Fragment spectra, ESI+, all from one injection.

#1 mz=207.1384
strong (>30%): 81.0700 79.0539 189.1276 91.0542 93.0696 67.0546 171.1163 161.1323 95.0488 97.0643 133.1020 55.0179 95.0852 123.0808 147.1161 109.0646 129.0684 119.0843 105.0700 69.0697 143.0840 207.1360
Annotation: Composition C13H19O2+; not identified further.
Peak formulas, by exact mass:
  m/z 55.0179 C3H3O+
  m/z 67.0546 C5H7+
  m/z 69.0697 C5H9+
  m/z 79.0539 C6H7+
  m/z 81.0700 C6H9+
  m/z 91.0542 C7H7+
  m/z 93.0696 C7H9+
  m/z 95.0488 C6H7O+
  m/z 95.0852 C7H11+
  m/z 97.0643 C6H9O+
  m/z 105.0700 C8H9+
  m/z 109.0646 C7H9O+ (loss of C6H10O)
  m/z 123.0808 C8H11O+ (loss of C5H8O)
  m/z 133.1020 C10H13+ (loss of C3H6O2)
  m/z 147.1161 C11H15+ (loss of C2H4O2)
  m/z 161.1323 C12H17+ (loss of CH2O2)
  m/z 171.1163 C13H15+ (loss of 2 H2O)
  m/z 189.1276 C13H17O+ (loss of H2O)
  m/z 207.1360 C13H19O2+ (precursor)

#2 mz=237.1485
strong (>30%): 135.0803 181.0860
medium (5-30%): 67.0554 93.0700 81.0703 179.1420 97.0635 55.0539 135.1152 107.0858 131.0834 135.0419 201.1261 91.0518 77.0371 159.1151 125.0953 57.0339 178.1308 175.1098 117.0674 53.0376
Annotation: Composition C14H21O3+; not identified further.
Peak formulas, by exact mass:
  m/z 53.0376 C4H5+
  m/z 55.0539 C4H7+
  m/z 57.0339 C3H5O+
  m/z 81.0703 C6H9+
  m/z 93.0700 C7H9+
  m/z 107.0858 C8H11+
  m/z 125.0953 C8H13O+
  m/z 135.0803 C9H11O+
  m/z 179.1420 C12H19O+ (loss of C2H2O2)
  m/z 181.0860 C10H13O3+ (loss of C4H8)

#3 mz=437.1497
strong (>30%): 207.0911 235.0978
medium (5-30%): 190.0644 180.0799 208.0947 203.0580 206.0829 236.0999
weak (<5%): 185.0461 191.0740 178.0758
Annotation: Putatively Losartan carboxylic acid (C22H21ClN6O2, [M+H]+): CCCCc1nc(Cl)c(C(=O)O)n1Cc1ccc(-c2ccccc2-c2nn[nH]n2)cc1.
Peak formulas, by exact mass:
  m/z 180.0799 C13H10N+
  m/z 185.0461 C9H5N4O+
  m/z 190.0644 C14H8N+
  m/z 203.0580 C8H12ClN2O2+ from *n1c(CCCC)nc(Cl)c1C(=O)O
  m/z 207.0911 C14H11N2+
  m/z 235.0978 C14H11N4+ from *Cc1ccc(-c2ccccc2-c2nn[nH]n2)cc1

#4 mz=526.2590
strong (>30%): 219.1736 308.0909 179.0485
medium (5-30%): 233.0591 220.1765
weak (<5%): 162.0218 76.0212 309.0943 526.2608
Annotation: Likely formula C25H39N3O7S ([M+H]+, ion C25H40N3O7S+). Likely class: Carboxylic acids and derivatives.
Peak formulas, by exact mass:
  m/z 76.0212 C2H6NS+
  m/z 162.0218 C5H8NO3S+
  m/z 219.1736 C15H23O+
  m/z 308.0909 C10H18N3O6S+
  m/z 526.2608 C25H40N3O7S+ (precursor)
Chance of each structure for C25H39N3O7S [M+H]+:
  CC(C)(C)c1cc(CSCC(NC(=O)CCC(N)C(=O)O)C(=O)NCC(=O)O)cc(C(C)(C)C)c1O, p=0.30
  none of these, p=0.70

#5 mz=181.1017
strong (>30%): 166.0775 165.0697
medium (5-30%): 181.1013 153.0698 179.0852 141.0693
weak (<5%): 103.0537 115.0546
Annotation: Composition C14H13+; not identified further.
Peak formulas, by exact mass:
  m/z 103.0537 C8H7+ (loss of C6H6)
  m/z 141.0693 C11H9+ (loss of C3H4)
  m/z 153.0698 C12H9+ (loss of C2H4)
  m/z 165.0697 C13H9+ (loss of CH4)
  m/z 166.0775 C13H10+•
  m/z 181.1013 C14H13+ (precursor)

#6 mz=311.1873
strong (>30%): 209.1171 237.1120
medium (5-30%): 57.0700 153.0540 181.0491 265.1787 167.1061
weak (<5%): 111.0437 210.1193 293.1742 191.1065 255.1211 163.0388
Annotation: Tentative: pranolium (C18H26NO2, [M+Na]+), CC(C)[N+](C)(C)CC(O)COc1cccc2ccccc12, or a close isomer.
Peak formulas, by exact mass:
  m/z 57.0700 C4H9+
  m/z 111.0437 C6H7O2+
  m/z 191.1065 C12H15O2+
  m/z 209.1171 C13H16NNa+•
  m/z 237.1120 C14H16NNaO+•

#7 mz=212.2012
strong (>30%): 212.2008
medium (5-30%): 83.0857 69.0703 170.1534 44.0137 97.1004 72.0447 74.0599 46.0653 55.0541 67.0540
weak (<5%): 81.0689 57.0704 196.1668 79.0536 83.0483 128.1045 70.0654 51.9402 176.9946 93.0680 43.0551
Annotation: C13H25NO, [M+H]+: N-Ethyl-4-menthane-3-carboxamide or an isomer (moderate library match). CCNC(=O)C1CC(C)CCC1C(C)C.
Peak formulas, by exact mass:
  m/z 43.0551 C3H7+
  m/z 44.0137 CH2NO+
  m/z 46.0653 C2H8N+
  m/z 55.0541 C4H7+
  m/z 57.0704 C4H9+
  m/z 67.0540 C5H7+
  m/z 69.0703 C5H9+
  m/z 72.0447 C3H6NO+
  m/z 74.0599 C3H8NO+
  m/z 79.0536 C6H7+
  m/z 81.0689 C6H9+
  m/z 83.0857 C6H11+
  m/z 97.1004 C7H13+
  m/z 170.1534 C10H20NO+ (loss of C3H6)
  m/z 212.2008 C13H26NO+ (precursor)

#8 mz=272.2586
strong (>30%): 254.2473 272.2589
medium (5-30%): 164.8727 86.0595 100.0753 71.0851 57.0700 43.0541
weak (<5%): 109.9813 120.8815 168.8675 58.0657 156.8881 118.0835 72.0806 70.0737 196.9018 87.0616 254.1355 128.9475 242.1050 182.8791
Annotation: Composition C16H34NO2+; not identified further.
Peak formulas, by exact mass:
  m/z 43.0541 C3H7+
  m/z 57.0700 C4H9+
  m/z 71.0851 C5H11+
  m/z 86.0595 C4H8NO+
  m/z 100.0753 C5H10NO+
  m/z 254.2473 C16H32NO+ (loss of H2O)
  m/z 272.2589 C16H34NO2+ (precursor)

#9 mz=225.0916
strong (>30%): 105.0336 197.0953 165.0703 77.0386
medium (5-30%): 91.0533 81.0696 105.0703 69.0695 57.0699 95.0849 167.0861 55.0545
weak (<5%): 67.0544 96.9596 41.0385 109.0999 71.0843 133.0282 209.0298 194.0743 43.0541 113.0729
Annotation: Composition C15H13O2+; not identified further.
Peak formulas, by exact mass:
  m/z 41.0385 C3H5+
  m/z 55.0545 C4H7+
  m/z 67.0544 C5H7+
  m/z 77.0386 C6H5+
  m/z 91.0533 C7H7+
  m/z 105.0336 C7H5O+
  m/z 105.0703 C8H9+
  m/z 165.0703 C13H9+ (loss of C2H4O2)
  m/z 167.0861 C13H11+ (loss of C2H2O2)
  m/z 197.0953 C14H13O+ (loss of CO)

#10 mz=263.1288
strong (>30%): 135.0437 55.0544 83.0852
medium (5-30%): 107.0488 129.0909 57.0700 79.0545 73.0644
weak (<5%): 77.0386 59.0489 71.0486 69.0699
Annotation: Composition C15H19O4+; not identified further.
Peak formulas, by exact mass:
  m/z 55.0544 C4H7+
  m/z 57.0700 C4H9+
  m/z 73.0644 C4H9O+
  m/z 77.0386 C6H5+
  m/z 79.0545 C6H7+
  m/z 83.0852 C6H11+
  m/z 107.0488 C7H7O+
  m/z 129.0909 C7H13O2+
  m/z 135.0437 C8H7O2+
Chance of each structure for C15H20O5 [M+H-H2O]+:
  3-(4-carboxy-4-methylpentoxy)-4-methylbenzoic acid, Cc1ccc(C(=O)O)cc1OCCCC(C)(C)C(=O)O, p=0.43
  none of these, p=0.57

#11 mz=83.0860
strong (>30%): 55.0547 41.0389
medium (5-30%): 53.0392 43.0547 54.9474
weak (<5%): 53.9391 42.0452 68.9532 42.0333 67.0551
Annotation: Composition C6H11+; not identified further.
Peak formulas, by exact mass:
  m/z 41.0389 C3H5+ (loss of C3H6)
  m/z 43.0547 C3H7+ (loss of C3H4)
  m/z 53.0392 C4H5+ (loss of C2H6)
  m/z 55.0547 C4H7+ (loss of C2H4)

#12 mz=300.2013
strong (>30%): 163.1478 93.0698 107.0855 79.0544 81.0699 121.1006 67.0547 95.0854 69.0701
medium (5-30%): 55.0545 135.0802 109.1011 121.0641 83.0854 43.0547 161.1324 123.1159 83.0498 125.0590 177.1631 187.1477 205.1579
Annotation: Composition C16H30NO2S+; not identified further.
Peak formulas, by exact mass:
  m/z 43.0547 C3H7+
  m/z 55.0545 C4H7+
  m/z 67.0547 C5H7+
  m/z 69.0701 C5H9+
  m/z 79.0544 C6H7+
  m/z 81.0699 C6H9+
  m/z 83.0498 C5H7O+
  m/z 83.0854 C6H11+
  m/z 93.0698 C7H9+
  m/z 95.0854 C7H11+
  m/z 107.0855 C8H11+
  m/z 109.1011 C8H13+
  m/z 121.0641 C8H9O+
  m/z 121.1006 C9H13+
  m/z 123.1159 C9H15+
  m/z 125.0590 C7H9O2+
  m/z 135.0802 C9H11O+
  m/z 161.1324 C12H17+
  m/z 163.1478 C12H19+
  m/z 177.1631 C13H21+
  m/z 187.1477 C14H19+
  m/z 205.1579 C14H21O+ (loss of C2H9NOS)

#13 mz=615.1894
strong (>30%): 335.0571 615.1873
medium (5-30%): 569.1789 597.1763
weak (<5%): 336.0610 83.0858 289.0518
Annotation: Ion C32H28FN4O8+; neutral C32H27FN4O8, RDBE 21; structure open.
Peak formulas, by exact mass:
  m/z 597.1763 C32H26FN4O7+ (loss of H2O)
  m/z 615.1873 C32H28FN4O8+ (precursor)

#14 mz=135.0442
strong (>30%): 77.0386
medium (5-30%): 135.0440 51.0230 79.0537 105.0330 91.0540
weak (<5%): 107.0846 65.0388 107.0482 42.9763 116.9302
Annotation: Composition C8H7O2+; not identified further.
Peak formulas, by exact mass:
  m/z 51.0230 C4H3+ (loss of C4H4O2)
  m/z 77.0386 C6H5+ (loss of C2H2O2)
  m/z 79.0537 C6H7+ (loss of C2O2)
  m/z 91.0540 C7H7+ (loss of CO2)
  m/z 105.0330 C7H5O+ (loss of CH2O)
  m/z 135.0440 C8H7O2+ (precursor)

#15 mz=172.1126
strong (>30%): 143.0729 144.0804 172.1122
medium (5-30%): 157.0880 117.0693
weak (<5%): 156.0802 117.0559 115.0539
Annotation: Likely formula C12H13N ([M+H]+, ion C12H14N+).
Peak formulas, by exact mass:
  m/z 117.0693 C9H9+ (loss of C3H5N)
  m/z 143.0729 C10H9N+•
  m/z 144.0804 C10H10N+ (loss of C2H4)
  m/z 157.0880 C11H11N+•
  m/z 172.1122 C12H14N+ (precursor)
Chance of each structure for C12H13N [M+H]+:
  CCc1c[nH]cc1-c1ccccc1 (in silico), p=0.15
  N-ethylnaphthalen-1-amine, CCNc1cccc2ccccc12, p=0.14
  N-ethylnaphthalen-2-amine, CCNc1ccc2ccccc2c1, p=0.09
  none of these, p=0.62

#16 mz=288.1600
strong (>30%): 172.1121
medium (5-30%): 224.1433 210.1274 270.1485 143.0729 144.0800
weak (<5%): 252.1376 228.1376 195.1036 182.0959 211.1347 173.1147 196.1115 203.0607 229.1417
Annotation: Neutral formula C17H21NO3 ([M+H]+); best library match Etodolac, SMILES CCc1cccc2c3c([nH]c12)C(CC)(CC(=O)O)OCC3.
Peak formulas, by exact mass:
  m/z 144.0800 C10H10N+
  m/z 172.1121 C12H14N+
  m/z 182.0959 C13H12N+
  m/z 196.1115 C14H14N+ (loss of C3H8O3)
  m/z 210.1274 C15H16N+ (loss of C2H6O3)
  m/z 224.1433 C16H18N+ (loss of CH2O2 + H2O)
  m/z 228.1376 C15H18NO+ from *C1(CC)OCCc2c1[nH]c1c(CC)cccc21
  m/z 252.1376 C17H18NO+ (loss of 2 H2O)
  m/z 270.1485 C17H20NO2+ (loss of H2O)

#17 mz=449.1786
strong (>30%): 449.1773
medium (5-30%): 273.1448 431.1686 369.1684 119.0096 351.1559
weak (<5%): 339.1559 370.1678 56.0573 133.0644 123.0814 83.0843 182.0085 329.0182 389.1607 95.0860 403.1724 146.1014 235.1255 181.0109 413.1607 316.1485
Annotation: Composition C21H30NaO9+; not identified further.
Peak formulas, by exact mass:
  m/z 95.0860 C7H11+
  m/z 119.0096 C5H4NaO2+
  m/z 133.0644 C9H9O+
  m/z 181.0109 C6H6NaO5+
  m/z 273.1448 C15H22NaO3+
  m/z 339.1559 C19H24NaO4+
  m/z 369.1684 C20H26NaO5+ (loss of CH4O4)
  m/z 389.1607 C21H25O7+ (loss of H5NaO2)
  m/z 403.1724 C20H28NaO7+ (loss of CH2O2)
  m/z 431.1686 C21H28NaO8+ (loss of H2O)
  m/z 449.1773 C21H30NaO9+ (precursor)

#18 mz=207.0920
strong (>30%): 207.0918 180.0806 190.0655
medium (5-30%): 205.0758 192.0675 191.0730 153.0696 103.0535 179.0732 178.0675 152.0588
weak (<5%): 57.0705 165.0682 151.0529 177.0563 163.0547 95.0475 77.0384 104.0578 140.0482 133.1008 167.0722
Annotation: Composition C14H11N2+; not identified further.
Peak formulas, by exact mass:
  m/z 77.0384 C6H5+
  m/z 103.0535 C8H7+
  m/z 153.0696 C12H9+ (loss of C2H2N2)
  m/z 163.0547 C13H7+ (loss of CH4N2)
  m/z 179.0732 C13H9N+•
  m/z 180.0806 C13H10N+ (loss of HCN)
  m/z 190.0655 C14H8N+ (loss of NH3)
  m/z 191.0730 C14H9N+•
  m/z 192.0675 C13H8N2+•
  m/z 207.0918 C14H11N2+ (precursor)

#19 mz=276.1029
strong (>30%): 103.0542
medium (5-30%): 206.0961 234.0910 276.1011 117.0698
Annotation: Best structure, with high confidence: oxaprozin, O=C(O)CCc1nc(-c2ccccc2)c(-c2ccccc2)o1 (C18H15NO3, [M+H-H2O]+).
Peak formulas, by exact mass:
  m/z 103.0542 C8H7+
  m/z 117.0698 C9H9+
  m/z 206.0961 C15H12N+ (loss of C3H2O2)
  m/z 234.0910 C16H12NO+ (loss of C2H2O)
  m/z 276.1011 C18H14NO2+ (precursor)
Chance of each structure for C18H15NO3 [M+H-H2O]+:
  oxaprozin, O=C(O)CCc1nc(-c2ccccc2)c(-c2ccccc2)o1, p=0.91
  none of these, p=0.09

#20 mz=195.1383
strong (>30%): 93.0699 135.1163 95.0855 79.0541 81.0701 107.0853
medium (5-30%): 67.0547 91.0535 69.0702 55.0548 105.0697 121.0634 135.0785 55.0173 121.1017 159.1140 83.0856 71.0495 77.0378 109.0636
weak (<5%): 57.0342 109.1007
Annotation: Composition C12H19O2+; not identified further. Likely class: Lactones.
Peak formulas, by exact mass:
  m/z 55.0173 C3H3O+
  m/z 55.0548 C4H7+
  m/z 57.0342 C3H5O+
  m/z 67.0547 C5H7+
  m/z 69.0702 C5H9+
  m/z 71.0495 C4H7O+
  m/z 77.0378 C6H5+
  m/z 79.0541 C6H7+
  m/z 81.0701 C6H9+
  m/z 83.0856 C6H11+
  m/z 91.0535 C7H7+
  m/z 93.0699 C7H9+
  m/z 95.0855 C7H11+
  m/z 105.0697 C8H9+ (loss of C4H10O2)
  m/z 107.0853 C8H11+ (loss of C4H8O2)
  m/z 109.1007 C8H13+ (loss of C4H6O2)
  m/z 121.1017 C9H13+ (loss of C3H6O2)
  m/z 135.1163 C10H15+ (loss of C2H4O2)

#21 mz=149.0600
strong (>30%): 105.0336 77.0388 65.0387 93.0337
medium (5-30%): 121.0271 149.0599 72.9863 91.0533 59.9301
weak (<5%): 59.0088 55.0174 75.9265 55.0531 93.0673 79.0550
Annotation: Composition C9H9O2+; not identified further.
Peak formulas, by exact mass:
  m/z 65.0387 C5H5+ (loss of C4H4O2)
  m/z 77.0388 C6H5+ (loss of C3H4O2)
  m/z 91.0533 C7H7+ (loss of C2H2O2)
  m/z 93.0337 C6H5O+ (loss of C3H4O)
  m/z 105.0336 C7H5O+ (loss of C2H4O)
  m/z 149.0599 C9H9O2+ (precursor)
Chance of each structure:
  2-Hydroxyethyl benzoate, O=C(OCCO)c1ccccc1 as [M+H-H2O]+, p=0.39
  2-phenyl-1,3-dioxolan-2-ol, OC1(c2ccccc2)OCCO1 as [M+H-H2O]+, p=0.06
  Vinyl benzoate, C=COC(=O)c1ccccc1 as [M+H]+, p=0.06
  Cinnamic acid, O=C(O)C=Cc1ccccc1 as [M+H]+, p=0.04
  none of these, p=0.45

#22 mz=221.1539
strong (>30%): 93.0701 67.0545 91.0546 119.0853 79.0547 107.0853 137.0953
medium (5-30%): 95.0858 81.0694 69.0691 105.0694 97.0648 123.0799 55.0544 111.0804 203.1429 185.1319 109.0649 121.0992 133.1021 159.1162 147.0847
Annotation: Composition C14H21O2+; not identified further.
Peak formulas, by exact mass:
  m/z 55.0544 C4H7+
  m/z 67.0545 C5H7+
  m/z 69.0691 C5H9+
  m/z 79.0547 C6H7+
  m/z 81.0694 C6H9+
  m/z 91.0546 C7H7+
  m/z 93.0701 C7H9+
  m/z 95.0858 C7H11+
  m/z 97.0648 C6H9O+
  m/z 105.0694 C8H9+
  m/z 107.0853 C8H11+
  m/z 109.0649 C7H9O+
  m/z 111.0804 C7H11O+
  m/z 119.0853 C9H11+
  m/z 123.0799 C8H11O+ (loss of C6H10O)
  m/z 137.0953 C9H13O+ (loss of C5H8O)
  m/z 159.1162 C12H15+ (loss of C2H6O2)
  m/z 185.1319 C14H17+ (loss of 2 H2O)
  m/z 203.1429 C14H19O+ (loss of H2O)

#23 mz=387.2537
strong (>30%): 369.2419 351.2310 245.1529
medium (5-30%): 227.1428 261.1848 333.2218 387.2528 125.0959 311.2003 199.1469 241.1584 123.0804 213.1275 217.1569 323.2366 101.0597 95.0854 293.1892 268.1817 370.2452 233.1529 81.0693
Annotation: Composition C24H35O4+; not identified further. Likely class: Steroids and steroid derivatives.
Peak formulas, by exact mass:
  m/z 81.0693 C6H9+
  m/z 95.0854 C7H11+
  m/z 101.0597 C5H9O2+
  m/z 123.0804 C8H11O+
  m/z 125.0959 C8H13O+
  m/z 199.1469 C15H19+
  m/z 213.1275 C15H17O+
  m/z 227.1428 C16H19O+
  m/z 233.1529 C15H21O2+
  m/z 241.1584 C17H21O+
  m/z 245.1529 C16H21O2+
  m/z 261.1848 C17H25O2+
  m/z 293.1892 C21H25O+ (loss of C3H10O3)
  m/z 311.2003 C21H27O2+ (loss of C3H8O2)
  m/z 323.2366 C23H31O+ (loss of CH2O2 + H2O)
  m/z 333.2218 C24H29O+ (loss of 3 H2O)
  m/z 351.2310 C24H31O2+ (loss of 2 H2O)
  m/z 369.2419 C24H33O3+ (loss of H2O)
  m/z 387.2528 C24H35O4+ (precursor)
Chance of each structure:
  12alpha-hydroxy-3-oxochola-4,6-dien-24-oate, CC(CCC(=O)O)C1CCC2C3C=CC4=CC(=O)CCC4(C)C3CC(O)C12C as [M+H]+, p=0.21
  7alpha,12alpha-dihydroxy-3-oxochol-4-en-24-oate, CC(CCC(=O)O)C1CCC2C3C(O)CC4=CC(=O)CCC4(C)C3CC(O)C12C as [M+H-H2O]+, p=0.03
  none of these, p=0.76

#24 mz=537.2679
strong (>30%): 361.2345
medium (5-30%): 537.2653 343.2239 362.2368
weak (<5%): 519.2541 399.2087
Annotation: Likely formula C26H42O10 ([M+Na]+, ion C26H42NaO10+).
Peak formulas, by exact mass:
  m/z 343.2239 C20H32NaO3+
  m/z 361.2345 C20H34NaO4+
  m/z 537.2653 C26H42NaO10+ (precursor)

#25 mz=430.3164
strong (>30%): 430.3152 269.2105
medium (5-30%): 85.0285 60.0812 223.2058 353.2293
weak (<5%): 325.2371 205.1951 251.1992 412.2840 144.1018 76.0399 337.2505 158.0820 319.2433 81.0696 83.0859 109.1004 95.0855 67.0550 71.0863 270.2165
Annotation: acylcarnitine; CAR 16:1;O2; C23H43NO6; [M+H]+. The places of the oxygens and of any double bond are not determined.
Peak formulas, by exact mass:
  m/z 60.0812 C3H10N+
  m/z 67.0550 C5H7+
  m/z 71.0863 C5H11+
  m/z 76.0399 C2H6NO2+
  m/z 81.0696 C6H9+
  m/z 83.0859 C6H11+
  m/z 85.0285 C4H5O2+
  m/z 95.0855 C7H11+
  m/z 109.1004 C8H13+
  m/z 144.1018 C7H14NO2+
  m/z 158.0820 C7H12NO3+
  m/z 205.1951 C15H25+
  m/z 223.2058 C15H27O+
  m/z 251.1992 C16H27O2+
  m/z 269.2105 C16H29O3+
  m/z 325.2371 C19H33O4+
  m/z 430.3152 C23H44NO6+ (precursor)

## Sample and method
Organism or sample type: Homo sapiens
Mass spectrometer: 6545 Q-TOF LC/MS
Dose: 40 uL injection
Data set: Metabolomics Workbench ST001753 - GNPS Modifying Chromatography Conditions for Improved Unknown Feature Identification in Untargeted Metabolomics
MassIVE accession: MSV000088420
